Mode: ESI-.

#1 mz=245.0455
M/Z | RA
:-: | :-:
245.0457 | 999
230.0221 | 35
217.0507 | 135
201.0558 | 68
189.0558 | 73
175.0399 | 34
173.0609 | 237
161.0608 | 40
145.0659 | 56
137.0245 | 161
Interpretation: The ion is C13H9O5-.
Peak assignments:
- 245.0457: C13H9O5- (precursor)
- 217.0507: C12H9O4-
- 201.0558: C12H9O3-
- 189.0558: C11H9O3-
- 175.0399: C10H7O3-
- 173.0609: C11H9O2-
- 161.0608: C10H9O2-
- 145.0659: C10H9O-
- 137.0245: C7H5O3-

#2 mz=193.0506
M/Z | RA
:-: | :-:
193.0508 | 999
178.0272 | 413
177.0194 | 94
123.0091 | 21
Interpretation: Likely formula C10H10O4 ([M-H]-, ion C10H9O4-).
Peak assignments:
- 193.0508: C10H9O4- (precursor)
- 178.0272: C9H6O4-•
- 177.0194: C9H5O4-

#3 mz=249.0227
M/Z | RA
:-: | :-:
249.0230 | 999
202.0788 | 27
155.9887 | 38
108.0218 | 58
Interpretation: The ion is C12H9O4S-. Likely class: Benzene and substituted derivatives. Possibly formed in the source.
Peak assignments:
- 249.0230: C12H9O4S- (precursor)
- 155.9887: C6H4O3S-•
- 108.0218: C6H4O2-•

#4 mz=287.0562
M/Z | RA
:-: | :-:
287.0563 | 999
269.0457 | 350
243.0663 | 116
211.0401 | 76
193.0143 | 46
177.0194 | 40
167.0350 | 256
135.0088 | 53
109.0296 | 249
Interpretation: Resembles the [M-H]- spectrum of 2-(3,4-dihydroxyphenyl)-3,5,7-trihydroxy-6-methyl-2,3-dihydrochromen-4-one (Cc1c(O)cc2c(c1O)C(=O)C(O)C(c1ccc(O)c(O)c1)O2, m/z 317.0667); the precursor differs by -CH2O. 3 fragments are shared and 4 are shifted. That gives C15H12O6 ([M-H]-). The link is tentative.
Peak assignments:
- 287.0563: C15H11O6- (precursor)
- 269.0457: C15H9O5-
- 243.0663: C14H11O4-
- 193.0143: C9H5O5-
- 177.0194: C9H5O4-
- 167.0350: C8H7O4-
- 109.0296: C6H5O2-

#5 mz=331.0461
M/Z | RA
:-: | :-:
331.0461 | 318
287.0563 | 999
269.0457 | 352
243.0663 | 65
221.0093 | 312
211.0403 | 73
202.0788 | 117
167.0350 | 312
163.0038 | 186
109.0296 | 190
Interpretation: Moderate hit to 2-(2,6-dihydroxy-4-methoxycarbonylbenzoyl)-3-hydroxybenzoic acid, COC(=O)c1cc(O)c(C(=O)c2c(O)cccc2C(=O)O)c(O)c1; C16H12O8 as [M-H]-. The formula is firmer than the structure. Belongs to Benzenoids > Benzene and substituted derivatives.
Peak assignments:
- 331.0461: C16H11O8- (precursor)
- 287.0563: C15H11O6-
- 269.0457: C15H9O5-
- 243.0663: C14H11O4-
- 167.0350: C8H7O4-

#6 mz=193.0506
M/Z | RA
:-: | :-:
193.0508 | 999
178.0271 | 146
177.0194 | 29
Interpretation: Likely formula C10H10O4 ([M-H]-, ion C10H9O4-).
Peak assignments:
- 193.0508: C10H9O4- (precursor)
- 178.0271: C9H6O4-•
- 177.0194: C9H5O4-

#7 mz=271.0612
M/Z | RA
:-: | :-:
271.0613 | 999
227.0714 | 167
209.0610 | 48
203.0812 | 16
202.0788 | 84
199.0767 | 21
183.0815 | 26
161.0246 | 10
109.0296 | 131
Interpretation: The ion is C15H11O5-.
Peak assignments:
- 271.0613: C15H11O5- (precursor)
- 227.0714: C14H11O3-
- 209.0610: C14H9O2-
- 199.0767: C13H11O2-
- 183.0815: C13H11O-
- 161.0246: C9H5O3-
- 109.0296: C6H5O2-

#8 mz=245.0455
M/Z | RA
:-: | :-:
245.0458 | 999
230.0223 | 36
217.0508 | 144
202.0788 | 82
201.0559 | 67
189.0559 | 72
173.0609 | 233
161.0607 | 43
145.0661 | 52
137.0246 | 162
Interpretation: The ion is C13H9O5-.
Peak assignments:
- 245.0458: C13H9O5- (precursor)
- 217.0508: C12H9O4-
- 201.0559: C12H9O3-
- 189.0559: C11H9O3-
- 173.0609: C11H9O2-
- 161.0607: C10H9O2-
- 145.0661: C10H9O-
- 137.0246: C7H5O3-

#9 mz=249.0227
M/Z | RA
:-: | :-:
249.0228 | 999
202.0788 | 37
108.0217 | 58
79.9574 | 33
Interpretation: The ion is C12H9O4S-. Likely class: Benzene and substituted derivatives. Possibly formed in the source.
Peak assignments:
- 249.0228: C12H9O4S- (precursor)
- 108.0217: C6H4O2-•

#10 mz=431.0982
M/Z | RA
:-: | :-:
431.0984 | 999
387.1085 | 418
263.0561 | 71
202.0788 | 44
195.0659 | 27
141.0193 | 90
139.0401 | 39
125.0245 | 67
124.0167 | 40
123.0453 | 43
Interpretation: Likely formula C21H20O10 ([M-H]-, ion C21H19O10-).
Peak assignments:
- 431.0984: C21H19O10- (precursor)
- 387.1085: C20H19O8-
- 263.0561: C13H11O6-
- 195.0659: C10H11O4-
- 141.0193: C6H5O4-
- 139.0401: C7H7O3-
- 125.0245: C6H5O3-
- 123.0453: C7H7O2-

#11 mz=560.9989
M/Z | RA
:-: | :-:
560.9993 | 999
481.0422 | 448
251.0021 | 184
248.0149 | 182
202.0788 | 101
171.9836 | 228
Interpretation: Likely formula C24H18O10S3 ([M-H]-, ion C24H17O10S3-). Likely class: Benzene and substituted derivatives.
Candidates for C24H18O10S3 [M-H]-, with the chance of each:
- O=S(=O)(O)c1ccc(Oc2ccc(S(=O)(=O)c3ccc(Oc4ccc(S(=O)(=O)O)cc4)cc3)cc2)cc1 (in silico): 0.17
- something else: 0.83
Peak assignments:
- 560.9993: C24H17O10S3- (precursor)
- 481.0422: C24H17O7S2-
- 251.0021: C11H7O5S-
- 248.0149: C12H8O4S-•
- 171.9836: C6H4O4S-•

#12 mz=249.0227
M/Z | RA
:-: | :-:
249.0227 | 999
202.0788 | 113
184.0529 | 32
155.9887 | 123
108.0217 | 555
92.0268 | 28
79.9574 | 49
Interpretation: The ion is C12H9O4S-. Likely class: Benzene and substituted derivatives. Possibly formed in the source.
Peak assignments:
- 249.0227: C12H9O4S- (precursor)
- 155.9887: C6H4O3S-•
- 108.0217: C6H4O2-•

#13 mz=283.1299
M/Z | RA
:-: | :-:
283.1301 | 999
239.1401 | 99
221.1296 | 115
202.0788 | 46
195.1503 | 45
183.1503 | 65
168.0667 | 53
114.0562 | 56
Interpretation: The ion is C13H19N2O5-.
Peak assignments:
- 283.1301: C13H19N2O5- (precursor)
- 239.1401: C12H19N2O3-
- 221.1296: C12H17N2O2-
- 195.1503: C11H19N2O-
- 183.1503: C10H19N2O-
- 168.0667: C8H10NO3-
- 114.0562: C5H8NO2-

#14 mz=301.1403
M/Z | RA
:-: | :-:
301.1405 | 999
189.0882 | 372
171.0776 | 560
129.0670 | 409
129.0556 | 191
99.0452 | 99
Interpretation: The ion is C13H21N2O6-. Likely class: Carboxylic acids and derivatives.
Peak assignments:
- 301.1405: C13H21N2O6- (precursor)
- 189.0882: C7H13N2O4-
- 171.0776: C7H11N2O3-
- 129.0670: C5H9N2O2-
- 129.0556: C6H9O3-
- 99.0452: C5H7O2-

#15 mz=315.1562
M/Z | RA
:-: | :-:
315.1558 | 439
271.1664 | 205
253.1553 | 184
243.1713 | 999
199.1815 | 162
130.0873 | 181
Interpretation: Likely formula C14H24N2O6 ([M-H]-, ion C14H23N2O6-). Likely class: Carboxylic acids and derivatives.
Peak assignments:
- 315.1558: C14H23N2O6- (precursor)
- 271.1664: C13H23N2O4-
- 253.1553: C13H21N2O3-
- 243.1713: C12H23N2O3-
- 199.1815: C11H23N2O-
- 130.0873: C6H12NO2-

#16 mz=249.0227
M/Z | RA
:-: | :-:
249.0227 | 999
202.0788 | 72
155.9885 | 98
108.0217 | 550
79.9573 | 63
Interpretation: The ion is C12H9O4S-. Possibly formed in the source.
Peak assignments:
- 249.0227: C12H9O4S- (precursor)
- 155.9885: C6H4O3S-•
- 108.0217: C6H4O2-•

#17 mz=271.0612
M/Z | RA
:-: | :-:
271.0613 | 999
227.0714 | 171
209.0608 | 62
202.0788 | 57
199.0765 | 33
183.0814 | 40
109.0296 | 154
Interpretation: The ion is C15H11O5-.
Peak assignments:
- 271.0613: C15H11O5- (precursor)
- 227.0714: C14H11O3-
- 209.0608: C14H9O2-
- 199.0765: C13H11O2-
- 183.0814: C13H11O-
- 109.0296: C6H5O2-

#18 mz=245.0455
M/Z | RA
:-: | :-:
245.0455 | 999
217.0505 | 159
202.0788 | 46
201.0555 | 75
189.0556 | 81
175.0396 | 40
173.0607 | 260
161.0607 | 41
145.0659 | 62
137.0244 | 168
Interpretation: The ion is C13H9O5-.
Peak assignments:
- 245.0455: C13H9O5- (precursor)
- 217.0505: C12H9O4-
- 201.0555: C12H9O3-
- 189.0556: C11H9O3-
- 175.0396: C10H7O3-
- 173.0607: C11H9O2-
- 161.0607: C10H9O2-
- 145.0659: C10H9O-
- 137.0244: C7H5O3-

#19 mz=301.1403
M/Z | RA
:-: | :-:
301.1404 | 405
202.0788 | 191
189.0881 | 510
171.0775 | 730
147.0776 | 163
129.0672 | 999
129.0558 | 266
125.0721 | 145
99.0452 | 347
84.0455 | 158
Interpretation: The ion is C13H21N2O6-. Likely class: Carboxylic acids and derivatives.
Peak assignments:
- 301.1404: C13H21N2O6- (precursor)
- 189.0881: C7H13N2O4-
- 171.0775: C7H11N2O3-
- 147.0776: C5H11N2O3-
- 129.0672: C5H9N2O2-
- 129.0558: C6H9O3-
- 125.0721: C6H9N2O-
- 99.0452: C5H7O2-
- 84.0455: C4H6NO-

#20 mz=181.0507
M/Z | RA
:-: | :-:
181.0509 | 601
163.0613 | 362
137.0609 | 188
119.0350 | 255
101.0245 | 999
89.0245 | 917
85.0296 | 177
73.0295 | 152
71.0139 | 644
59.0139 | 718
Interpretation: The ion is C9H9O4-. Possibly formed in the source.
Peak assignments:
- 181.0509: C9H9O4- (precursor)
- 137.0609: C8H9O2-
- 101.0245: C4H5O3-
- 89.0245: C3H5O3-
- 85.0296: C4H5O2-
- 73.0295: C3H5O2-
- 71.0139: C3H3O2-
- 59.0139: C2H3O2-

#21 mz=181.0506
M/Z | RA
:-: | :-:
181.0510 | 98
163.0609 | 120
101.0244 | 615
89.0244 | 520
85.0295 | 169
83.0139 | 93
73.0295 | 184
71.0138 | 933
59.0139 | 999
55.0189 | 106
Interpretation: The ion is C9H9O4-. Possibly formed in the source.
Peak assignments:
- 181.0510: C9H9O4- (precursor)
- 101.0244: C4H5O3-
- 89.0244: C3H5O3-
- 85.0295: C4H5O2-
- 83.0139: C4H3O2-
- 73.0295: C3H5O2-
- 71.0138: C3H3O2-
- 59.0139: C2H3O2-
- 55.0189: C3H3O-

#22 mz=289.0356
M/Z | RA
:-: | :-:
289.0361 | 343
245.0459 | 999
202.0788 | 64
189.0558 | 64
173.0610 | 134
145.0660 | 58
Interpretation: Likely formula C14H10O7 ([M-H]-, ion C14H9O7-).
Candidates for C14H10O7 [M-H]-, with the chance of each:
- Citromycetin, Cc1cc(=O)c2c(o1)-c1c(cc(O)c(O)c1C(=O)O)OC2: 0.10
- something else: 0.90
Peak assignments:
- 289.0361: C14H9O7- (precursor)
- 245.0459: C13H9O5-
- 189.0558: C11H9O3-
- 173.0610: C11H9O2-

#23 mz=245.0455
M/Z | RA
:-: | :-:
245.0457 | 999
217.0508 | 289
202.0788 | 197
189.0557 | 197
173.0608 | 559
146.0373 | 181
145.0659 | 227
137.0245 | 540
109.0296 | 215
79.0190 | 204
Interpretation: The ion is C13H9O5-.
Peak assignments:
- 245.0457: C13H9O5- (precursor)
- 217.0508: C12H9O4-
- 189.0557: C11H9O3-
- 173.0608: C11H9O2-
- 146.0373: C9H6O2-•
- 145.0659: C10H9O-
- 137.0245: C7H5O3-
- 109.0296: C6H5O2-
- 79.0190: C5H3O-

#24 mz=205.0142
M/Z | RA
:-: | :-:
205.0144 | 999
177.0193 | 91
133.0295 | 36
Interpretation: Likely formula C10H6O5 ([M-H]-, ion C10H5O5-).
Candidates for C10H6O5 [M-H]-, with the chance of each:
- Flaviolin, O=C1C=C(O)c2c(O)cc(O)cc2C1=O: 0.15
- O=c1ccc(=O)oc2occccc=2o1: 0.04
- 4,6,7-trihydroxynaphthalene-1,2-dione, O=C1C=C(O)c2cc(O)c(O)cc2C1=O: 0.04
- 4,5,8-trihydroxynaphthalene-1,2-dione, O=C1C=C(O)c2c(O)ccc(O)c2C1=O: 0.03
- something else: 0.74
Peak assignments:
- 205.0144: C10H5O5- (precursor)
- 177.0193: C9H5O4-
- 133.0295: C8H5O2-

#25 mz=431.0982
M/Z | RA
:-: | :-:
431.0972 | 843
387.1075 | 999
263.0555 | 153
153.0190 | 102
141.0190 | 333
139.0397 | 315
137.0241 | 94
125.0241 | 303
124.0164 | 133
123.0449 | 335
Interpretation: Likely formula C21H20O10 ([M-H]-, ion C21H19O10-).
Peak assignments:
- 431.0972: C21H19O10- (precursor)
- 387.1075: C20H19O8-
- 263.0555: C13H11O6-
- 153.0190: C7H5O4-
- 141.0190: C6H5O4-
- 139.0397: C7H7O3-
- 137.0241: C7H5O3-
- 125.0241: C6H5O3-
- 124.0164: C6H4O3-•
- 123.0449: C7H7O2-

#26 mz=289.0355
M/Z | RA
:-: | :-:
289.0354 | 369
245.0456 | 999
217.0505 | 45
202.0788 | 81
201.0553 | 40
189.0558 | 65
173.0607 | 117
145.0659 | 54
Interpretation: The ion is C14H9O7-.
Peak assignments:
- 289.0354: C14H9O7- (precursor)
- 245.0456: C13H9O5-
- 217.0505: C12H9O4-
- 201.0553: C12H9O3-
- 189.0558: C11H9O3-
- 173.0607: C11H9O2-

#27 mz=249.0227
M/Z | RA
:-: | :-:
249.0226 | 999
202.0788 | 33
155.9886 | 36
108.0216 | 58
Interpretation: The ion is C12H9O4S-. Likely class: Benzene and substituted derivatives. Possibly formed in the source.
Peak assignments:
- 249.0226: C12H9O4S- (precursor)
- 155.9886: C6H4O3S-•
- 108.0216: C6H4O2-•

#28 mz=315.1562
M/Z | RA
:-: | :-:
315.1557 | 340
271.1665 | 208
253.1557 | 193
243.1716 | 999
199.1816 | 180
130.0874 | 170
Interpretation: Likely formula C14H24N2O6 ([M-H]-, ion C14H23N2O6-). Likely class: Carboxylic acids and derivatives.
Peak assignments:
- 315.1557: C14H23N2O6- (precursor)
- 271.1665: C13H23N2O4-
- 253.1557: C13H21N2O3-
- 243.1716: C12H23N2O3-
- 199.1816: C11H23N2O-
- 130.0874: C6H12NO2-

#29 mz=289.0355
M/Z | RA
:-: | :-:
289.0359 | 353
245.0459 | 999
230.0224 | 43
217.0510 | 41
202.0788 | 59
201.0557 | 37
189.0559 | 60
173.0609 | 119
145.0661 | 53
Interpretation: The ion is C14H9O7-.
Peak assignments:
- 289.0359: C14H9O7- (precursor)
- 245.0459: C13H9O5-
- 217.0510: C12H9O4-
- 189.0559: C11H9O3-
- 173.0609: C11H9O2-

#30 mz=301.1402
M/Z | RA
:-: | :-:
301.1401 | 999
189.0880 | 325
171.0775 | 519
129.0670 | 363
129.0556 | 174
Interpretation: The ion is C13H21N2O6-. Likely class: Carboxylic acids and derivatives.
Peak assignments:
- 301.1401: C13H21N2O6- (precursor)
- 189.0880: C7H13N2O4-
- 171.0775: C7H11N2O3-
- 129.0670: C5H9N2O2-
- 129.0556: C6H9O3-

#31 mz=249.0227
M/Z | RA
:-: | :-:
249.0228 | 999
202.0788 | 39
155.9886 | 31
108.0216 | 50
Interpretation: The ion is C12H9O4S-. Likely class: Benzene and substituted derivatives. Possibly formed in the source.
Peak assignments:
- 249.0228: C12H9O4S- (precursor)
- 155.9886: C6H4O3S-•
- 108.0216: C6H4O2-•

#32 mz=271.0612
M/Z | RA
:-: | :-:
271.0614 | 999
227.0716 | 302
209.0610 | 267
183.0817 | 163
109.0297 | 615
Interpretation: The ion is C15H11O5-.
Peak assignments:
- 271.0614: C15H11O5- (precursor)
- 227.0716: C14H11O3-
- 209.0610: C14H9O2-
- 183.0817: C13H11O-
- 109.0297: C6H5O2-

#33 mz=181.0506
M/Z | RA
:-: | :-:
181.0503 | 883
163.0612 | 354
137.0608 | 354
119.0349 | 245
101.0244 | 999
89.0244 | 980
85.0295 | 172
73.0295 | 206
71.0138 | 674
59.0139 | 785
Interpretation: The ion is C9H9O4-. Possibly formed in the source.
Peak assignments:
- 181.0503: C9H9O4- (precursor)
- 137.0608: C8H9O2-
- 101.0244: C4H5O3-
- 89.0244: C3H5O3-
- 85.0295: C4H5O2-
- 73.0295: C3H5O2-
- 71.0138: C3H3O2-
- 59.0139: C2H3O2-

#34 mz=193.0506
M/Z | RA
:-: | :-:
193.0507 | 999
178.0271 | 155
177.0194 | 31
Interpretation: Likely formula C10H10O4 ([M-H]-, ion C10H9O4-).
Peak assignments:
- 193.0507: C10H9O4- (precursor)
- 178.0271: C9H6O4-•
- 177.0194: C9H5O4-

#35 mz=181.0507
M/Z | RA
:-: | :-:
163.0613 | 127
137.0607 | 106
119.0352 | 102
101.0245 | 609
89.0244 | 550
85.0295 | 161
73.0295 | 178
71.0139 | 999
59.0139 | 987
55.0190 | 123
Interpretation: The ion is C9H9O4-. Possibly formed in the source.
Peak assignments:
- 137.0607: C8H9O2-
- 101.0245: C4H5O3-
- 89.0244: C3H5O3-
- 85.0295: C4H5O2-
- 73.0295: C3H5O2-
- 71.0139: C3H3O2-
- 59.0139: C2H3O2-
- 55.0190: C3H3O-

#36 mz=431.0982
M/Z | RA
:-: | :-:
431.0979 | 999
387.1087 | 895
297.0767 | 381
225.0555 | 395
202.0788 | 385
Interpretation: Likely formula C21H20O10 ([M-H]-, ion C21H19O10-).
Peak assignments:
- 431.0979: C21H19O10- (precursor)
- 387.1087: C20H19O8-
- 297.0767: C17H13O5-
- 225.0555: C14H9O3-

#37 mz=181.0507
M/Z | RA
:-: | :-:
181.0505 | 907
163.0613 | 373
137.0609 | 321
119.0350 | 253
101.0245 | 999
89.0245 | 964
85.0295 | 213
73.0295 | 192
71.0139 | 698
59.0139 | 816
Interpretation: The ion is C9H9O4-. Possibly formed in the source.
Peak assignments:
- 181.0505: C9H9O4- (precursor)
- 137.0609: C8H9O2-
- 101.0245: C4H5O3-
- 89.0245: C3H5O3-
- 85.0295: C4H5O2-
- 73.0295: C3H5O2-
- 71.0139: C3H3O2-
- 59.0139: C2H3O2-

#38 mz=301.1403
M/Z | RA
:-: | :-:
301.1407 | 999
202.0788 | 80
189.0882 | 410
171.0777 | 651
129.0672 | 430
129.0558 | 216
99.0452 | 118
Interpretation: The ion is C13H21N2O6-. Likely class: Carboxylic acids and derivatives.
Peak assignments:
- 301.1407: C13H21N2O6- (precursor)
- 189.0882: C7H13N2O4-
- 171.0777: C7H11N2O3-
- 129.0672: C5H9N2O2-
- 129.0558: C6H9O3-
- 99.0452: C5H7O2-
